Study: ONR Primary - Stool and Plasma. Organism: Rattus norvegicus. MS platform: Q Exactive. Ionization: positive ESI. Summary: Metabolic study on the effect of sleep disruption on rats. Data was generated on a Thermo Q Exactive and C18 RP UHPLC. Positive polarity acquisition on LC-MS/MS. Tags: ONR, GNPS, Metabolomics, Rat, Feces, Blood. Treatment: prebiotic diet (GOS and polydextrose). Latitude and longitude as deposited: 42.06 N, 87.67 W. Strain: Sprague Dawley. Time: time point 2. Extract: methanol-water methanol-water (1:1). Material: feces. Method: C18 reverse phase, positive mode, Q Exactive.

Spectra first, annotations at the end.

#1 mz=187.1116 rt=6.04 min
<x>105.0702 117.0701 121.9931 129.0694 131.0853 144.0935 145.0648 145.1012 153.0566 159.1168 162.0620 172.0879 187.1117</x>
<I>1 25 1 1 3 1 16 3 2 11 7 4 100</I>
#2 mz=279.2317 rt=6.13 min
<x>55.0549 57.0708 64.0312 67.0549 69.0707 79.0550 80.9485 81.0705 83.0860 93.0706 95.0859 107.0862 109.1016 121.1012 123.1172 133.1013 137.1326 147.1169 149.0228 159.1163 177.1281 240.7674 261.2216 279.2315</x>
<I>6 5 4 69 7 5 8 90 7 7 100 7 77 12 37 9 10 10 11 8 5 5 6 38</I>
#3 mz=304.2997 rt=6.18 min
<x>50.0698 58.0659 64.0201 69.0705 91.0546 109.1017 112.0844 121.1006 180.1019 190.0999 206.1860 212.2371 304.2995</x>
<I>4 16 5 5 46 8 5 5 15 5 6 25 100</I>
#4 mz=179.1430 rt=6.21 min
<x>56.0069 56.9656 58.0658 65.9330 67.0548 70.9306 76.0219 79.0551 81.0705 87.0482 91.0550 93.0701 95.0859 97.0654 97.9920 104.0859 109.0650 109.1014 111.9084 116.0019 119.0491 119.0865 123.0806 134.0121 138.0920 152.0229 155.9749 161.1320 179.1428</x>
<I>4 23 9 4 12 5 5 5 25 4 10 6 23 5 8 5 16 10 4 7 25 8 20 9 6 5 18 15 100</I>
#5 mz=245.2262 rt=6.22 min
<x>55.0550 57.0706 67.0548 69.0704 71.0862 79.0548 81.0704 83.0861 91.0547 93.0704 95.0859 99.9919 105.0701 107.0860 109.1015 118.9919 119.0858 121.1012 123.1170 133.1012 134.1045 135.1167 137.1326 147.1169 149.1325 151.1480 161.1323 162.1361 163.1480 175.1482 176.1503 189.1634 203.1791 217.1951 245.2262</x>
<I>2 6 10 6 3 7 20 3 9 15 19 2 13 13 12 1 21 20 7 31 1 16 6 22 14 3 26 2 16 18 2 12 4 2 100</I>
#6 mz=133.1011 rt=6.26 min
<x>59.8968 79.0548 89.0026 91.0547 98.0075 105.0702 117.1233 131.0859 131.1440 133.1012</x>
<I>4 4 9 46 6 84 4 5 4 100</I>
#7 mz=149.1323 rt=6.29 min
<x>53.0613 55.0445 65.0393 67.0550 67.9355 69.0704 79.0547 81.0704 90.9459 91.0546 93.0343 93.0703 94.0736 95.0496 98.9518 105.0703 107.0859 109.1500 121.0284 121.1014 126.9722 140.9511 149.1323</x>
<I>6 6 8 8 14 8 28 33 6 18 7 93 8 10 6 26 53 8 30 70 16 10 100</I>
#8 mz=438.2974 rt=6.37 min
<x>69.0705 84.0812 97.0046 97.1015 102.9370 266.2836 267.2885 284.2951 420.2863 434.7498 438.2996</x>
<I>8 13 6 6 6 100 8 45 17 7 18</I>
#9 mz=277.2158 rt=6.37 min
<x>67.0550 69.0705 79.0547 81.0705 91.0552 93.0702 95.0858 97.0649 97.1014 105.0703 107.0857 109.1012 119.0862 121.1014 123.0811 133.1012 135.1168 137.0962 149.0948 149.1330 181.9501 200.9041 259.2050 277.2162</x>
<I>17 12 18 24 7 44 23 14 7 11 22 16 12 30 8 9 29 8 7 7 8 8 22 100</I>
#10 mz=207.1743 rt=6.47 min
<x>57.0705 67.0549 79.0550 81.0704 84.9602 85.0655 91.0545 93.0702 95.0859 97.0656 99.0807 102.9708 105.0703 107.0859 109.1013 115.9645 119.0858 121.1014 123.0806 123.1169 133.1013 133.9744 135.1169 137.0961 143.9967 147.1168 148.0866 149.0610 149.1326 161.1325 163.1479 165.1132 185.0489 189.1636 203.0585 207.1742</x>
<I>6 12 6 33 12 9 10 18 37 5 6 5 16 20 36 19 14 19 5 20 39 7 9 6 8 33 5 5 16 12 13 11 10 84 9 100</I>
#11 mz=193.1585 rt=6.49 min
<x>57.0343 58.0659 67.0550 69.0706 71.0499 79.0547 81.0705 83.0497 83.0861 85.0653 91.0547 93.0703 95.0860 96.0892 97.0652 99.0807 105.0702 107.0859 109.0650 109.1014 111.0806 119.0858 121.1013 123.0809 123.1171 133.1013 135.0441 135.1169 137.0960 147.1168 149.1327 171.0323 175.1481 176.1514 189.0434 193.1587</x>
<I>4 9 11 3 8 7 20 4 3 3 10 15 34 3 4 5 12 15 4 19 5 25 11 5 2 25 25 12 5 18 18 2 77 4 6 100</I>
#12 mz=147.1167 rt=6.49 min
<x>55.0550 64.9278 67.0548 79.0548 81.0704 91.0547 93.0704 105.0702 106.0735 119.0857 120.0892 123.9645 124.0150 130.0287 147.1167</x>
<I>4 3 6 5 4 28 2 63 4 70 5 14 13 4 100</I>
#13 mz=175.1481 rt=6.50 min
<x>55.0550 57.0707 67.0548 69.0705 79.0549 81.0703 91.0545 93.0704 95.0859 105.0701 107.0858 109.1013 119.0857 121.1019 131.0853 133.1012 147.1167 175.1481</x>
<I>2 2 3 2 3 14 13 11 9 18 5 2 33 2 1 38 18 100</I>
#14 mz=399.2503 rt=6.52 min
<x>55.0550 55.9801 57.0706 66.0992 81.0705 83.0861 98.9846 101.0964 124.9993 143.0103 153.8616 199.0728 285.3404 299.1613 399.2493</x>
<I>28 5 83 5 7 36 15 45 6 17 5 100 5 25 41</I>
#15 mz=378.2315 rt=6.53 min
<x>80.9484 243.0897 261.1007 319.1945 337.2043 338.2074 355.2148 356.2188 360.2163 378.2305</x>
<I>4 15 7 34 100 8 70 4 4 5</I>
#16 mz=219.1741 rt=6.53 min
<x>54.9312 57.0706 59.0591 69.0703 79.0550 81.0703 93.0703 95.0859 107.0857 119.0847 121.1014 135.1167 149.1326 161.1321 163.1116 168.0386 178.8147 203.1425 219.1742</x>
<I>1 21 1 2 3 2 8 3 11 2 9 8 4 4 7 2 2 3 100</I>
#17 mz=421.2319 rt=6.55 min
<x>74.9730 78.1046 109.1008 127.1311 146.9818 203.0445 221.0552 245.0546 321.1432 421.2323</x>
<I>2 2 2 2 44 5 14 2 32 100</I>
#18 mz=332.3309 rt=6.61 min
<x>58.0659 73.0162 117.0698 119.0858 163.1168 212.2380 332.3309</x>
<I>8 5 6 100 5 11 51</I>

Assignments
1 (187.1116): The ion is C13H15O+.
2 (279.2317): The ion is C18H31O2+.
3 (304.2997): Benzododecinium, CCCCCCCCCCCC[N+](C)(C)Cc1ccccc1 or a close isomer (C21H38N, [M]+).
Candidates for C21H38N [M]+, with the chance of each: Benzododecinium, CCCCCCCCCCCC[N+](C)(C)Cc1ccccc1: 0.91 | not listed: 0.09
4 (179.1430): The ion is C12H19O+.
Candidates for C12H18O [M+H]+, with the chance of each: Propofol, CC(C)c1cccc(C(C)C)c1O: 0.35 | dodeca-2,4,6-trienal, CCCCCC=CC=CC=CC=O: 0.06 | not listed: 0.59
5 (245.2262): Peaks explained: 161.1323 C12H17+, 133.1012 C10H13+. The ion is C18H29+.
6 (133.1011): The ion is C10H13+.
7 (149.1323): The ion is C11H17+.
8 (438.2974): C21H44NO6P, [M+H]+: LPE O-16:1 or an isomer (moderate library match).
9 (277.2158): The ion is C18H29O2+.
10 (207.1743): The ion is C14H23O+.
11 (193.1585): The ion is C13H21O+.
12 (147.1167): The ion is C11H15+.
13 (175.1481): The ion is C13H19+.
Candidates for C13H20O [M+H-H2O]+, with the chance of each: 2,5,5-trimethyl-1,3,6,7-tetrahydronaphthalen-2-ol, CC1(O)CC=C2C(=CCCC2(C)C)C1: 0.12 | CC1=CC2=CC(O)CC(C)(C)C2CC1 (in silico): 0.03 | not listed: 0.85
14 (399.2503): C18H39O7P, seen as [M+H]+; assigned to Tri(butoxyethyl)phosphate, CCCCOCCOP(=O)(OCCOCCCC)OCCOCCCC. Class: Organic phosphoric acids and derivatives.
Candidates for C18H39O7P [M+H]+, with the chance of each: Tri(butoxyethyl)phosphate, CCCCOCCOP(=O)(OCCOCCCC)OCCOCCCC: 0.97 | not listed: 0.03
15 (378.2315): No annotation.
16 (219.1741): The ion is C15H23O+.
17 (421.2319): Likely formula C18H39O7P ([M+Na]+, ion C18H39NaO7P+).
Candidates for C18H39O7P [M+Na]+, with the chance of each: Tri(butoxyethyl)phosphate, CCCCOCCOP(=O)(OCCOCCCC)OCCOCCCC: 0.17 | not listed: 0.83
18 (332.3309): The ion is C23H42N+.
